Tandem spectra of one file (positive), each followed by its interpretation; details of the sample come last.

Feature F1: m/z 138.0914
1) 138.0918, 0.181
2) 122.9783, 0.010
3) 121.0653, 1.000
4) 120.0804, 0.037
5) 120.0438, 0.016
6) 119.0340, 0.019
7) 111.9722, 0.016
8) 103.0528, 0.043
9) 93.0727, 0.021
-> The ion is C8H12NO+. Estimated probability 1.00. Observed at 0.5 min.
Peak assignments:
- m/z 121.0653 C8H9O+
- m/z 138.0918 precursor

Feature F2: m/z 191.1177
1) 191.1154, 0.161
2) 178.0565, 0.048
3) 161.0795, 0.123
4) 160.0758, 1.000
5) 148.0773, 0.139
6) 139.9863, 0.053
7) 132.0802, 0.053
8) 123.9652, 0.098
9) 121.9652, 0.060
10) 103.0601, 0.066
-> Likely formula C11H14N2O ([M+H]+, ion C11H15N2O+). Likely class: Indoles and derivatives. Estimated probability 0.94. Observed at 0.7 min.
Peak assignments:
- m/z 132.0802 C9H10N+
- m/z 160.0758 C10H10NO+
Candidates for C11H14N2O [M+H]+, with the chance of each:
- N-Methylserotonin, CNCCc1c[nH]c2ccc(O)cc12 24%
- Norpsilocin, CNCCc1c[nH]c2cccc(O)c12 23%
- alline, CN1CCC2(O)c3ccccc3NC12 9%
- none of these 44%

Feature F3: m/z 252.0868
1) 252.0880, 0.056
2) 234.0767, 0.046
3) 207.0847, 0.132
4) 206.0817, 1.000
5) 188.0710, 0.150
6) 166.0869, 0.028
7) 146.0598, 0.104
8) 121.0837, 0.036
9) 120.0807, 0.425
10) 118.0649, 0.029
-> The ion is C12H14NO5+. Likely class: Carboxylic acids and derivatives. Estimated probability 1.00. Observed at 1.9 min.
Peak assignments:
- m/z 120.0807 C8H10N+
- m/z 146.0598 C9H8NO+
- m/z 188.0710 C11H10NO2+
- m/z 206.0817 C11H12NO3+
- m/z 234.0767 C12H12NO4+
- m/z 252.0880 precursor

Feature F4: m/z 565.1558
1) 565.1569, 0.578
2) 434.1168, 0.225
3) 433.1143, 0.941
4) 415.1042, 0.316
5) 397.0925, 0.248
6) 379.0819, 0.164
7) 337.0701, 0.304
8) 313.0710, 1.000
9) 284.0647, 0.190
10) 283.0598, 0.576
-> [M+H]+ of Isovitexin 2''-O-arabinoside (C26H28O14); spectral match. O=c1cc(-c2ccc(O)cc2)oc2cc(O)c(C3OC(CO)C(O)C(O)C3OC3OCC(O)C(O)C3O)c(O)c12 Alternative with the same formula: O=c1c(-c2ccc(O)cc2)coc2c(C3OC(CO)C(O)C(OC4OCC(O)C(O)C4O)C3O)c(O)cc(O)c12. (Phenylpropanoids and polyketides / Flavonoids). Observed at 2.2 min.
Peak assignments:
- m/z 283.0598 C16H11O5+
- m/z 313.0710 C17H13O6+
- m/z 337.0701 C19H13O6+
- m/z 397.0925 C21H17O8+
- m/z 433.1143 C21H21O10+
- m/z 565.1569 precursor

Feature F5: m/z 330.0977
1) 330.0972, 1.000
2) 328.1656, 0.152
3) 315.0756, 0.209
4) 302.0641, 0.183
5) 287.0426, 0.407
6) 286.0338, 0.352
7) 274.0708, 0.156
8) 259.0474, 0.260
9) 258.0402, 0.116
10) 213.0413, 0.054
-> Likely formula C17H15NO6 ([M+H]+, ion C17H16NO6+). Estimated probability 0.94. Observed at 2.9 min.
Peak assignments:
- m/z 213.0413 C12H7NO3+•
- m/z 258.0402 C13H8NO5+
- m/z 259.0474 C13H9NO5+•
- m/z 274.0708 C14H12NO5+
- m/z 286.0338 C14H8NO6+
- m/z 287.0426 C14H9NO6+•
- m/z 330.0972 precursor

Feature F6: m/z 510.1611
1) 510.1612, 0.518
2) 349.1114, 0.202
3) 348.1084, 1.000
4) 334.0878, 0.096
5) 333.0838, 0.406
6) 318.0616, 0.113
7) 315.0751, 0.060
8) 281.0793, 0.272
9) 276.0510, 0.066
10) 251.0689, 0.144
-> Likely formula C23H27NO12 ([M+H]+, ion C23H28NO12+). Likely class: Quinolines and derivatives. Estimated probability 0.91. Observed at 3.1 min.
Peak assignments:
- m/z 276.0510 C13H10NO6+
- m/z 318.0616 C15H12NO7+
- m/z 333.0838 C16H15NO7+•
- m/z 348.1084 C17H18NO7+
- m/z 510.1612 precursor

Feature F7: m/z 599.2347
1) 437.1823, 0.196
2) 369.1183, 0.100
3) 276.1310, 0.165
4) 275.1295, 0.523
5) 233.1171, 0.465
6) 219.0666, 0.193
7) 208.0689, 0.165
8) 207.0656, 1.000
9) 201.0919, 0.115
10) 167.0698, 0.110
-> The ion is C28H39O14+. Estimated probability 0.94. Observed at 3.1 min.
Peak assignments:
- m/z 167.0698 C9H11O3+
- m/z 201.0919 C13H13O2+
- m/z 207.0656 C11H11O4+
- m/z 233.1171 C14H17O3+
- m/z 369.1183 C17H21O9+
- m/z 437.1823 C22H29O9+

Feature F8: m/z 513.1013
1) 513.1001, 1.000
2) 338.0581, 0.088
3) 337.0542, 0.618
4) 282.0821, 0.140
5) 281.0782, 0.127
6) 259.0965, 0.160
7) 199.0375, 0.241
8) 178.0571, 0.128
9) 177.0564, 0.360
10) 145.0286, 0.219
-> Likely formula C23H22O12 ([M+Na]+, ion C23H22NaO12+). Estimated probability 0.94. Observed at 3.3 min.
Peak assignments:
- m/z 145.0286 C9H5O2+
- m/z 199.0375 C10H8NaO3+
- m/z 259.0965 C15H15O4+
- m/z 281.0782 C15H14NaO4+
- m/z 513.1001 precursor

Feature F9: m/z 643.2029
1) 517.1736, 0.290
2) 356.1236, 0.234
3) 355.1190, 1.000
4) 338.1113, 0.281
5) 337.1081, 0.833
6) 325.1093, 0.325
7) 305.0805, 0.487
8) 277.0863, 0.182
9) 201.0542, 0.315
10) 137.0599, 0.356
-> The ion is C32H35O14+. Likely class: 2-arylbenzofuran flavonoids. Estimated probability 0.98. Observed at 3.3 min.
Peak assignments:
- m/z 137.0599 C8H9O2+
- m/z 201.0542 C12H9O3+
- m/z 277.0863 C18H13O3+
- m/z 305.0805 C19H13O4+
- m/z 337.1081 C20H17O5+
- m/z 355.1190 C20H19O6+

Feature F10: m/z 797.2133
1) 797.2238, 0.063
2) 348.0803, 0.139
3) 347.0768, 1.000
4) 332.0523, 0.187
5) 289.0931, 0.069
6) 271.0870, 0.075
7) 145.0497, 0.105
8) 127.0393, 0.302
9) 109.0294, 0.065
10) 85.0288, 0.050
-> The ion is C35H41O21+. Estimated probability 0.99. Observed at 3.5 min.
Peak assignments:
- m/z 85.0288 C4H5O2+
- m/z 127.0393 C6H7O3+
- m/z 145.0497 C6H9O4+
- m/z 332.0523 C16H12O8+•
- m/z 347.0768 C17H15O8+

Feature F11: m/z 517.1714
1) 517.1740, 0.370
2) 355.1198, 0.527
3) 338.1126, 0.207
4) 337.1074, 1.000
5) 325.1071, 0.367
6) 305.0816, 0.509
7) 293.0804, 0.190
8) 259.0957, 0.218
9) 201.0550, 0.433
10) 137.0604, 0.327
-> The ion is C26H29O11+. Likely class: 2-arylbenzofuran flavonoids. Estimated probability 0.99. Observed at 3.5 min.
Peak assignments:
- m/z 137.0604 C8H9O2+
- m/z 201.0550 C12H9O3+
- m/z 259.0957 C15H15O4+
- m/z 293.0804 C18H13O4+
- m/z 305.0816 C19H13O4+
- m/z 325.1071 C19H17O5+
- m/z 337.1074 C20H17O5+
- m/z 517.1740 precursor

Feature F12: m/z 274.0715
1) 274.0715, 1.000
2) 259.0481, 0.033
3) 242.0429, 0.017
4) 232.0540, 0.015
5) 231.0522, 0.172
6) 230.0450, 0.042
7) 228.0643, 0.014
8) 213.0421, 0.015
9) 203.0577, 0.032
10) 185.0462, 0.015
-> Likely formula C14H11NO5 ([M+H]+, ion C14H12NO5+). Estimated probability 0.98. Observed at 3.5 min.
Peak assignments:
- m/z 203.0577 C11H9NO3+•
- m/z 230.0450 C12H8NO4+
- m/z 231.0522 C12H9NO4+•
- m/z 259.0481 C13H9NO5+•
- m/z 274.0715 precursor

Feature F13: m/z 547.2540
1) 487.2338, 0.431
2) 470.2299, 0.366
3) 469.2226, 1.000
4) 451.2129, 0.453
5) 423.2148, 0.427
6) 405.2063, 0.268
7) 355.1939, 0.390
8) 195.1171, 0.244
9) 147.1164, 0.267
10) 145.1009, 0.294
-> The ion is C29H39O10+. Estimated probability 0.99. Observed at 3.6 min.
Peak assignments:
- m/z 145.1009 C11H13+
- m/z 147.1164 C11H15+
- m/z 195.1171 C15H15+
- m/z 405.2063 C26H29O4+
- m/z 423.2148 C26H31O5+
- m/z 451.2129 C27H31O6+
- m/z 469.2226 C27H33O7+
- m/z 470.2299 C27H34O7+•
- m/z 487.2338 C27H35O8+

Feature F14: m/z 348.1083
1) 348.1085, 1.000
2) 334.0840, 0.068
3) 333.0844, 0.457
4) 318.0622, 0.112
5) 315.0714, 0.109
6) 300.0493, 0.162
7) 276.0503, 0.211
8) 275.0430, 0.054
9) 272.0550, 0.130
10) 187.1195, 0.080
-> Likely formula C17H17NO7 ([M+H]+, ion C17H18NO7+). Likely class: Quinolines and derivatives. Estimated probability 0.96. Observed at 4.3 min.
Peak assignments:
- m/z 272.0550 C14H10NO5+
- m/z 275.0430 C13H9NO6+•
- m/z 276.0503 C13H10NO6+
- m/z 300.0493 C15H10NO6+
- m/z 318.0622 C15H12NO7+
- m/z 333.0844 C16H15NO7+•
- m/z 348.1085 precursor
Candidates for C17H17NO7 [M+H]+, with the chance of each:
- 1,6-dihydroxy-2,3,4,5-tetramethoxy-10H-acridin-9-one, COc1c(OC)c(O)c2c(=O)c3ccc(O)c(OC)c3[nH]c2c1OC 19%
- none of these 81%

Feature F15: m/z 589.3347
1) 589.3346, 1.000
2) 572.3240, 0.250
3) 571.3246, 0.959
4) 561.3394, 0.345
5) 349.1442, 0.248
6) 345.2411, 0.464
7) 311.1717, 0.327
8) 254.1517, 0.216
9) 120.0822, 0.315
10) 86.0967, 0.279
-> Likely formula C29H44N6O7 ([M+H]+, ion C29H45N6O7+). Likely class: Carboxylic acids and derivatives. Estimated probability 0.94. Observed at 4.5 min.
Peak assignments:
- m/z 86.0967 C5H12N+
- m/z 311.1717 C14H23N4O4+
- m/z 561.3394 C28H45N6O6+
- m/z 571.3246 C29H43N6O6+
- m/z 589.3346 precursor

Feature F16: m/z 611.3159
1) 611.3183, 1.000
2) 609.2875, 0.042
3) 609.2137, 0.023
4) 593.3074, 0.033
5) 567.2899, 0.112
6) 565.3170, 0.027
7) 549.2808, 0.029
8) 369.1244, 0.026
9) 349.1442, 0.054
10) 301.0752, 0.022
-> Likely formula C29H44N6O7 ([M+Na]+, ion C29H44N6NaO7+). Likely class: Carboxylic acids and derivatives. Another ion of the same compound would help confirm this. Estimated probability 0.93. Observed at 4.5 min.
Peak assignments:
- m/z 369.1244 C12H20N5NaO7+•
- m/z 567.2899 C27H40N6NaO6+
- m/z 593.3074 C29H42N6NaO6+
- m/z 611.3183 precursor

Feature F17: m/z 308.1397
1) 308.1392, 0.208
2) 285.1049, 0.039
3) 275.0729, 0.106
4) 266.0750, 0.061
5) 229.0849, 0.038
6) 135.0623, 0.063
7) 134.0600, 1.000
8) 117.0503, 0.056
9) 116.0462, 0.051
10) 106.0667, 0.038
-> Likely formula C18H17N3O2 ([M+H]+, ion C18H18N3O2+). Estimated probability 0.94. Observed at 4.7 min.
Peak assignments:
- m/z 116.0462 C3H6N3O2+
- m/z 134.0600 C8H8NO+
- m/z 308.1392 precursor
Candidates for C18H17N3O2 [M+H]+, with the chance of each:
- Anitrazafen, COc1ccc(-c2nnc(C)nc2-c2ccc(OC)cc2)cc1 36%
- CNc1ccccc1C(=O)NCC(=O)c1c[nH]c2ccccc12 (in silico) 7%
- none of these 57%

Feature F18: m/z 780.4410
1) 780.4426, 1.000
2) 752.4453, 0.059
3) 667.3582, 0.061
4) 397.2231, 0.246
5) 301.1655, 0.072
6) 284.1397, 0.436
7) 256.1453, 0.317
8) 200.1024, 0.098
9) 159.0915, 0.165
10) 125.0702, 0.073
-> Likely formula C39H57N9O8 ([M+H]+, ion C39H58N9O8+). Likely class: Carboxylic acids and derivatives. Estimated probability 0.93. Observed at 4.8 min.
Peak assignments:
- m/z 125.0702 C6H9N2O+
- m/z 159.0915 C10H11N2+
- m/z 200.1024 C8H14N3O3+
- m/z 256.1453 C15H18N3O+
- m/z 284.1397 C16H18N3O2+
- m/z 752.4453 C38H58N9O7+
- m/z 780.4426 precursor

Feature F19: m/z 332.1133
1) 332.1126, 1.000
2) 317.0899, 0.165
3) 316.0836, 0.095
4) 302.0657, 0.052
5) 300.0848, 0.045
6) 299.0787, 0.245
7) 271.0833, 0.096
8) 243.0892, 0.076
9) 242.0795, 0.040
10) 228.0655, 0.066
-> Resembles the [M+H]+ spectrum of 2-hydroxy-1,3-dimethoxy-10-methylacridin-9-one (COc1cc2c(c(OC)c1O)c(=O)c1ccccc1n2C, m/z 286.1074); the precursor differs by +CH2O2. Formula C17H17NO6, [M+H]+. The link is tentative. Observed at 5.5 min.
Peak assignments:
- m/z 228.0655 C13H10NO3+
- m/z 242.0795 C11H14O6+•
- m/z 243.0892 C14H13NO3+•
- m/z 271.0833 C15H13NO4+•
- m/z 299.0787 C16H13NO5+•
- m/z 302.0657 C15H12NO6+
- m/z 317.0899 C16H15NO6+•
- m/z 332.1126 precursor

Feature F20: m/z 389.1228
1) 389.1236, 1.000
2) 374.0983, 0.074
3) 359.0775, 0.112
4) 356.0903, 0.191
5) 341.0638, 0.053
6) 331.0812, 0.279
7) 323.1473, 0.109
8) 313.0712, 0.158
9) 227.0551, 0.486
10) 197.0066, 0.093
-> Likely formula C20H20O8 ([M+H]+, ion C20H21O8+). Estimated probability 0.95. Observed at 5.5 min.
Peak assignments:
- m/z 227.0551 C10H11O6+
- m/z 313.0712 C17H13O6+
- m/z 331.0812 C17H15O7+
- m/z 356.0903 C19H16O7+•
- m/z 359.0775 C18H15O8+
- m/z 374.0983 C19H18O8+•
- m/z 389.1236 precursor

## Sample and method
Organism or sample type: Citrus sinensis
Instrument: maXis 4G
Preparation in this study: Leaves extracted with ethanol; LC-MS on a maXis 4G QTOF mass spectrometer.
This injection: material: leaf; extract: ethanol; method: maXis 4G LC-MS
Study: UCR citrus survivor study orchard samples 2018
